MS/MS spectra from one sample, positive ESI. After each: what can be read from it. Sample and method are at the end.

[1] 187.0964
large (above 10% of base peak) | 169.0860 [C9H13O3+ loss of H2O]	151.0755 [C9H11O2+ loss of 2 H2O]	142.0946	141.0910 [C8H13O2+ loss of CH2O2]	127.0754 [C7H11O2+ loss of C2H4O2]	123.0804 [C8H11O+ loss of CH2O2 + H2O]	109.0649 [C7H9O+ loss of C2H6O3]	99.0805 [C6H11O+ loss of C3H4O3]	95.0856 [C7H11+ loss of C2H4O4]	81.0701 [C6H9+]
small (below 10%) | 187.0952 [C9H15O4+ precursor]	163.9405	99.0441 [C5H7O2+ loss of C4H8O2]	97.0648 [C6H9O+ loss of C3H6O3]
Composition C9H15O4+; not identified further. Estimated probability 1.00. It comes off at 0.8 min.

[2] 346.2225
large (above 10% of base peak) | 346.2230 [C17H32NO6+ precursor]	246.1334 [C11H20NO5+]	231.0544	206.1029 [C8H16NO5+]	123.1168 [C9H15+]	102.0914 [C5H12NO+]
small (below 10%) | 247.1367	215.0600	213.0429	189.0759 [C8H13O5+]	185.0772	149.0601 [C9H9O2+]	84.0811 [C5H10N+]	81.0702 [C6H9+]
Likely formula C17H31NO6 ([M+H]+, ion C17H32NO6+). Estimated probability 0.95. It comes off at 0.8 min.
Chance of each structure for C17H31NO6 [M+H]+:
- 11% CC1(C)CC(O)CC(C)(C)N1CCOC(=O)CCC(=O)OCCO (in silico)
- 8% COC(=O)CC(OCCN1C(C)(C)CC(O)CC1(C)C)C(=O)OC
- 81% none of these

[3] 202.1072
large (above 10% of base peak) | 202.1073 [C9H16NO4+ precursor]	185.0808 [C9H13O4+ loss of NH3]	167.0704 [C9H11O3+ loss of H2O + NH3]	149.0597 [C9H9O2+ loss of 2 H2O + NH3]	139.0753 [C8H11O2+ loss of CH5NO2]	125.0597 [C7H9O2+ loss of C2H7NO2]	121.0648 [C8H9O+ loss of CH7NO3]	99.0440 [C5H7O2+]	86.0602
small (below 10%) | 186.0842	184.0966 [C9H14NO3+ loss of H2O]	111.0805 [C7H11O+ loss of C2H5NO3]	109.0648 [C7H9O+ loss of C2H7NO3]	97.0648 [C6H9O+]
Composition C9H16NO4+; not identified further. Estimated probability 1.00. It comes off at 0.9 min.

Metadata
Species: Homo sapiens
Acquired on: Q Exactive
Sample metadata: time: day 2; method: C18 reverse phase, positive ESI, Q Exactive; extract: ethanol-water (9:1); material: arm skin swab
Tags: SEED, untargeted metabolomics, fecal
